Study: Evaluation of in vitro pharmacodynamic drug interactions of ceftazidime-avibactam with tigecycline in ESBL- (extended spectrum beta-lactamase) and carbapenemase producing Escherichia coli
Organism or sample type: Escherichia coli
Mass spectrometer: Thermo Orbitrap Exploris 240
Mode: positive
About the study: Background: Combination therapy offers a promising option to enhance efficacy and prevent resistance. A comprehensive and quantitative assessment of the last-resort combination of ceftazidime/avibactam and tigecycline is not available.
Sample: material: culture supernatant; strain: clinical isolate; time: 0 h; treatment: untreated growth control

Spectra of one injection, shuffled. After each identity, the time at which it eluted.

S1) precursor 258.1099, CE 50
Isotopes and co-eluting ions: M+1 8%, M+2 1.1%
MAJOR [30-100%] at m/z 104.1069 [C5H14NO+ (loss of C3H7O5P)] 124.9997 [C2H6O4P+ (loss of C6H15NO2)].
MODERATE [5-30%] at m/z 86.0964 [C5H12N+ (loss of C3H9O6P)] 184.0733 [C5H15NO4P+ (loss of C3H6O2)] 60.0807 [C3H10N+ (loss of C5H11O6P)] 98.9840 [H4O4P+ (loss of C8H17NO2)].
MINOR [0-5%] at m/z 258.1100 [C8H21NO6P+ (precursor)] 71.0729 70.0649 96.0809 199.1079.
Assignment: [M+H]+ of Glycero-3-phosphocholine (C8H20NO6P); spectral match. C[N+](C)(C)CCOP(=O)([O-])OCC(O)CO. Compound class: Glycerophospholipids. It comes off at 10.0 min.

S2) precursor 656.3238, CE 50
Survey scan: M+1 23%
MAJOR [30-100%] at m/z 70.0650 [C4H8N+] 86.0964 [C5H12N+] 86.0599 [C4H8NO+] 127.0865 [C6H11N2O+].
MODERATE [5-30%] at m/z 415.1819 [C17H27N4O8+] 155.0812 [C7H11N2O2+] 318.1302 171.0771 [C7H11N2O3+] 143.0820 [C6H11N2O2+] 185.1302 128.0030.
Assignment: Ion C28H46N7O11+, likely [M+H]+ of C28H45N7O11; structure open. Confidence 0.90. It comes off at 9.7 min.

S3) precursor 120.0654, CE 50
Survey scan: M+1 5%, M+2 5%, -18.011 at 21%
MAJOR [30-100%] at m/z 74.0599 [C3H8NO+ (loss of CH2O2)] 56.0494 [C3H6N+ (loss of CH2O2 + H2O)].
MODERATE [5-30%] at m/z 102.0549 [C4H8NO2+ (loss of H2O)] 120.0656 [C4H10NO3+ (precursor)] 57.0334 [C3H5O+ (loss of CH5NO2)] 84.0442 [C4H6NO+ (loss of 2 H2O)].
MINOR [0-5%] at m/z 103.0540 46.0287 93.0694.
Assignment: Ion C4H10NO3+, likely [M+H]+ of C4H9NO3; structure open. Class: Carboxylic acids and derivatives. Confidence 1.00. It comes off at 9.1 min.
Structure candidates for C4H9NO3 [M+H]+, most likely first: 16% threonine, CC(O)C(N)C(=O)O; 84% not listed

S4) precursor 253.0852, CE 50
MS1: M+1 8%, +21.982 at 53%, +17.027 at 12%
MAJOR [30-100%] at m/z 60.0443 [C2H6NO+ (loss of C6H11NO4S)] 189.0871 [C7H13N2O4+ (loss of CH4OS)] 130.0496 [C5H8NO3+ (loss of C3H9NO2S)] 74.0235 [C2H4NO2+ (loss of C6H13NO3S)] 84.0443 [C4H6NO+ (loss of C4H11NO4S)] 166.0524 [C5H12NO3S+ (loss of C3H5NO2)] 56.0493 [C3H6N+ (loss of C5H11NO5S)].
MODERATE [5-30%] at m/z 75.0263 136.0754 [C8H10NO+ (loss of H7NO4S)] 110.0717 171.0770 [C7H11N2O3+ (loss of CH6O2S)] 159.0761 [C6H11N2O3+ (loss of C2H6O2S)] 102.0552 [C4H8NO2+ (loss of C4H9NO3S)] 149.0267 [C5H9O3S+ (loss of C3H8N2O2)] 70.0650 [C4H8N+ (loss of C4H9NO5S)] 55.0178 [C3H3O+ (loss of C5H14N2O4S)] 154.0504 [C7H8NO3+ (loss of CH9NO2S)] 182.0810 165.0553 200.9762 190.1152 113.0344 [C4H5N2O2+ (loss of C4H12O3S)].
Assignment: Ion C8H17N2O5S+, likely [M+H]+ of C8H16N2O5S; structure open. Class: Carboxylic acids and derivatives. Confidence 0.99. It comes off at 8.7 min.
Structure candidates for C8H16N2O5S [M+H]+, most likely first: 16% CS(=O)CCC(NC(=O)C(N)CO)C(=O)O (in silico); 84% not listed

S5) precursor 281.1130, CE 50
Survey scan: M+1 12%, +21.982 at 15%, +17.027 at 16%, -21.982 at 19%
MAJOR [30-100%] at m/z 120.0808 [C8H10N+ (loss of C5H7NO5)].
MODERATE [5-30%] at m/z 70.0287 [C3H4NO+] 74.0238 166.0869 103.0543 [C8H7+ (loss of C5H10N2O5)] 131.0493 [C9H7O+ (loss of C4H10N2O4)] 136.0754 72.0807 91.0543 [C7H7+ (loss of C6H10N2O5)].
MINOR [0-5%] at m/z 88.0391 [C3H6NO2+ (loss of C10H11NO3)] 235.1096 107.0483 [C7H7O+ (loss of C6H10N2O4)] 84.0818 105.8998.
Assignment: C13H16N2O5, [M+H]+: Asp-Phe or an isomer (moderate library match). NC(CC(=O)O)C(O)=NC(Cc1ccccc1)C(=O)O. It comes off at 8.9 min.

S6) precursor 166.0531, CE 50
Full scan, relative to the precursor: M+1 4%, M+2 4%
MAJOR [30-100%] at m/z 74.0236 [C2H4NO2+ (loss of C3H8OS)] 120.0807 56.0494 [C3H6N+ (loss of C2H6O3S)].
MODERATE [5-30%] at m/z 102.0549 [C4H8NO2+ (loss of CH4OS)] 75.0262 149.0264 [C5H9O3S+ (loss of NH3)] 103.0542.
MINOR [0-5%] at m/z 74.0600 [C3H8NO+ (loss of C2H4O2S)] 166.0533 [C5H12NO3S+ (precursor)] 84.0444 65.0054 107.0491 131.0490.
Assignment: Composition C5H12NO3S+; not identified further. Class: Carboxylic acids and derivatives. Confidence 1.00. It comes off at 9.4 min.

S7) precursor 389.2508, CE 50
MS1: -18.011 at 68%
MAJOR [30-100%] at m/z 70.0650 [C4H8N+] 276.1671 [C10H22N5O4+ (loss of C6H11NO)] 74.0600 [C3H8NO+] 86.0965 [C5H12N+] 389.2514 [C16H33N6O5+ (precursor)].
MODERATE [5-30%] at m/z 175.1190 [C6H15N4O2+] 84.0807 [C5H10N+] 116.0703 [C5H10NO2+] 112.0872 [C5H10N3+] 60.0558 84.0444 [C4H6NO+] 115.0869 [C5H11N2O+] 56.0495 [C3H6N+] 241.1316.
Assignment: Ion C16H33N6O5+, likely [M+H]+ of C16H32N6O5; structure open. Class: Polypeptides. Confidence 0.99. It comes off at 10.2 min.

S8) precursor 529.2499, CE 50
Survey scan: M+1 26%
MAJOR [30-100%] at m/z 84.0806 [C5H10N+] 70.0649 [C4H8N+] 86.0966 [C5H12N+] 182.1187 [C7H17FNO3+].
MODERATE [5-30%] at m/z 129.1022 [C6H13N2O+] 69.0698 [C5H9+] 350.2203 86.0597 [C4H8NO+].
Assignment: Ion C32H34FN2O4+; neutral C32H33FN2O4, RDBE 17; structure open. It comes off at 9.7 min.

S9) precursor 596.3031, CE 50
MAJOR [30-100%] at m/z 70.0650 [C4H8N+] 127.0868 [C6H11N2O+].
MODERATE [5-30%] at m/z 155.0808 [C7H11N2O2+] 189.0863 [C7H13N2O4+] 286.1400 86.0599 [C4H8NO+] 72.0811 [C4H10N+].
MINOR [0-5%] at m/z 171.0778 169.1331 [C9H17N2O+] 84.0806 [C5H10N+] 186.8345 135.1342.
Assignment: Composition C26H42N7O9+; not identified further. Class: Polypeptides. Confidence 0.97. It comes off at 9.1 min.

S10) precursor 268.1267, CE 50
MAJOR [30-100%] at m/z 110.0712 [C5H8N3+ (loss of C5H11NaO4)].
MODERATE [5-30%] at m/z 111.0751 177.0858 222.1063 83.0607 [C4H7N2+ (loss of C6H12NNaO4)] 84.0443 [C4H6NO+ (loss of C6H13N2NaO3)] 136.0619 93.0449 [C5H5N2+ (loss of C5H14NNaO4)] 250.1017.
MINOR [0-5%] at m/z 82.0529 205.0788 176.0815 85.0479 81.0448 98.0212 166.0621 149.0909 167.0641 221.1039 66.0133 83.0499 86.0969 77.8870.
Assignment: Ion C10H19N3NaO4+, likely [M+Na]+ of C10H19N3O4; structure open. Another ion of the same compound would help confirm this. Confidence 0.92. It comes off at 8.6 min.

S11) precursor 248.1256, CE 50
MAJOR [30-100%] at m/z 72.0807 [C4H10N+ (loss of C8H9NaO3)] 73.0840.
MODERATE [5-30%] at m/z 55.0542 [C4H7+ (loss of C8H12NNaO3)] 149.0639 148.0605 56.0576 84.0443 [C4H6NO+ (loss of C8H13NaO2)].
MINOR [0-5%] at m/z 85.0477 130.0500 [C5H8NO3+ (loss of C7H11Na)] 102.0549 131.0536 103.0587.
Assignment: Composition C12H19NNaO3+; not identified further. Another ion of the same compound would help confirm this. Confidence 0.92. It comes off at 10.0 min.

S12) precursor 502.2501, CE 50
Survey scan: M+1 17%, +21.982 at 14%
MAJOR [30-100%] at m/z 70.0650 [C4H8N+] 245.1133 [C10H17N2O5+] 84.0810 [C5H10N+].
MODERATE [5-30%] at m/z 308.3224 98.8941 262.9531 72.0804 [C4H10N+] 329.8886.
Assignment: Ion C21H36N5O9+, likely [M+H]+ of C21H35N5O9; structure open. Class: Polypeptides. Confidence 0.95. It comes off at 10.3 min.

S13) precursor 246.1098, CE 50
MAJOR [30-100%] at m/z 70.0650 [C4H8N+ (loss of C8H9NaO3)] 71.0683.
Assignment: Composition C12H17NNaO3+; not identified further. Another ion of the same compound would help confirm this. Confidence 0.98. It comes off at 10.3 min.

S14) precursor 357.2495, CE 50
MAJOR [30-100%] at m/z 129.1021 [C6H13N2O+] 84.0807 [C5H10N+] 70.0650 [C4H8N+].
MODERATE [5-30%] at m/z 84.0444 [C4H6NO+] 72.0807 [C4H10N+] 240.1340 [C11H18N3O3+ (loss of C6H15NO)] 183.1483 [C10H19N2O+ (loss of C7H14N2O3)] 130.0863 [C6H12NO2+] 147.1128 [C6H15N2O2+] 258.1449 [C11H20N3O4+ (loss of C6H13N)] 222.1233 86.0965 [C5H12N+].
MINOR [0-5%] at m/z 139.0867 [C7H11N2O+] 111.0913 195.1136 55.0542 256.1642 82.0649 211.1440 337.7302.
Assignment: Ion C17H33N4O4+, likely [M+H]+ of C17H32N4O4; structure open. Confidence 0.99. It comes off at 8.8 min.

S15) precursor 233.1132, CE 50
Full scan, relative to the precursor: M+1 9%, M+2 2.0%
MAJOR [30-100%] at m/z 72.0807 [C4H10N+ (loss of C5H7NO5)].
MODERATE [5-30%] at m/z 55.0542 [C4H7+ (loss of C5H10N2O5)].
MINOR [0-5%] at m/z 86.0965.
Assignment: Ion C9H17N2O5+, likely [M+H]+ of C9H16N2O5; structure open. Class: Carboxylic acids and derivatives. Confidence 1.00. It comes off at 10.0 min.
Structure candidates for C9H16N2O5 [M+H]+, most likely first: 46% H-val-asp-oh, CC(C)C(N)C(=O)NC(CC(=O)O)C(=O)O; 54% not listed

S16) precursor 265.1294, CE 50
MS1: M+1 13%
MAJOR [30-100%] at m/z 110.0714 [C5H8N3+ (loss of C7H9NO3)] 124.0868 [C6H10N3+ (loss of C6H7NO3)] 84.0806 [C5H10N+ (loss of C7H7N3O3)] 95.0603 [C5H7N2+ (loss of C7H10N2O3)] 70.0651 [C4H8N+ (loss of C8H9N3O3)] 110.0603 [C6H8NO+ (loss of C6H9N3O2)] 120.0806 [C8H10N+ (loss of C4H7N3O3)] 112.0757 [C6H10NO+ (loss of C6H7N3O2)] 72.0808 [C4H10N+ (loss of C8H7N3O3)].
MODERATE [5-30%] at m/z 221.1400 168.0768 [C7H10N3O2+ (loss of C5H7NO)] 122.0711 [C6H8N3+ (loss of C6H9NO3)] 265.1288 [C12H17N4O3+ (precursor)] 138.0665 [C6H8N3O+ (loss of C6H9NO2)] 56.0496 [C3H6N+] 128.0706 [C6H10NO2+ (loss of C6H7N3O)] 107.0604 [C6H7N2+ (loss of C6H10N2O3)] 74.0236 [C2H4NO2+ (loss of C10H13N3O)] 166.0534 82.0652 [C5H8N+ (loss of C7H9N3O3)] 83.0602 [C4H7N2+ (loss of C8H10N2O3)] 55.0542 [C4H7+] 219.1237 [C11H15N4O+ (loss of CH2O2)] 136.0512 [C6H6N3O+ (loss of C6H11NO2)] 100.0756 [C5H10NO+ (loss of C7H7N3O2)].
MINOR [0-5%] at m/z 203.1298 [C11H15N4+ (loss of CH2O3)] 84.0447 [C4H6NO+ (loss of C8H11N3O2)] 130.0501 [C5H8NO3+ (loss of C7H9N3)].
Assignment: Best ion formula, uncertain: C12H17N4O3+. Confidence 0.76. It comes off at 9.4 min.

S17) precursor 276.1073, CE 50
MAJOR [30-100%] at m/z 152.0705 [C8H10NO2+ (loss of C3H8O5)] 55.0541 [C4H7+] 101.0596 [C5H9O2+ (loss of C6H9NO5)] 188.0914 [C8H14NO4+ (loss of C3H4O3)] 96.0807 [C6H10N+ (loss of C5H8O7)] 88.0392 [C3H6NO2+ (loss of C8H12O5)] 100.0752 [C5H10NO+ (loss of C6H8O6)].
MODERATE [5-30%] at m/z 142.0860 [C7H12NO2+ (loss of C4H6O5)] 84.0808 [C5H10N+ (loss of C6H8O7)] 124.0758 [C7H10NO+ (loss of C4H8O6)] 83.0491 [C5H7O+ (loss of C6H11NO6)] 170.0814 [C8H12NO3+ (loss of C3H6O4)] 166.0862 [C9H12NO2+ (loss of C2H6O5)] 59.0492 [C3H7O+] 276.1108 [C11H18NO7+ (precursor)] 184.0967 [C9H14NO3+ (loss of C2H4O4)] 82.0658 [C5H8N+ (loss of C6H10O7)] 259.1444 113.0241 [C5H5O3+ (loss of C6H13NO4)] 85.0283 [C4H5O2+ (loss of C7H13NO5)].
MINOR [0-5%] at m/z 198.9779.
Assignment: Composition C11H18NO7+; not identified further. Confidence 0.99. It comes off at 10.4 min.

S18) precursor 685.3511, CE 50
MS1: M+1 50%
MAJOR [30-100%] at m/z 110.0711 [C5H8N3+].
MODERATE [5-30%] at m/z 86.0965 [C5H12N+] 173.1291 [C8H17N2O2+] 239.1147 [C12H17NO4+•] 83.0605 [C4H7N2+] 223.1557 [C11H19N4O+] 167.0927 [C7H11N4O+] 211.1194 [C9H15N4O2+] 439.2335 [C23H35O8+] 543.6365 93.0451 [C5H5N2+] 122.0708 [C6H8N3+] 251.1515 108.9106 72.0735 500.9956.
MINOR [0-5%] at m/z 228.2899 333.0201.
Assignment: Ion C29H49N8O11+, likely [M+H]+ of C29H48N8O11; structure open. Confidence 0.91. It comes off at 9.4 min.

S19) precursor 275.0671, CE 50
MAJOR [30-100%] at m/z 84.0807 [C5H10N+ (loss of C3H6NNaO5S)].
MODERATE [5-30%] at m/z 129.1021 [C6H13N2O+ (loss of C2H3NaO4S)].
MINOR [0-5%] at m/z 130.0856 101.1070 147.1129 211.0693 56.0495 275.0682 [C8H16N2NaO5S+ (precursor)] 184.0457 70.0650 258.1817.
Assignment: Ion C8H16N2NaO5S+, likely [M+Na]+ of C8H16N2O5S; structure open. Class: Carboxylic acids and derivatives. Another ion of the same compound would help confirm this. Confidence 0.93. It comes off at 8.7 min.

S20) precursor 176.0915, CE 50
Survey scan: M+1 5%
MAJOR [30-100%] at m/z 112.0756 [C6H10NO+ (loss of CH2O2 + H2O)] 130.0860 [C6H12NO2+ (loss of CH2O2)] 84.0443 [C4H6NO+ (loss of C3H8O3)] 71.0683.
MODERATE [5-30%] at m/z 70.0650 113.0791 158.0812 [C7H12NO3+ (loss of H2O)] 84.0807 [C5H10N+ (loss of C2H4O4)] 176.0917 [C7H14NO4+ (precursor)] 85.0285 [C4H5O2+ (loss of C3H9NO2)].
MINOR [0-5%] at m/z 73.0838 72.0807 41.0383 118.0860.
Assignment: Level 3: C7H13NO4 | [M+H]+ | CCNC(CCC(=O)O)C(=O)O or isomer. It comes off at 8.8 min.
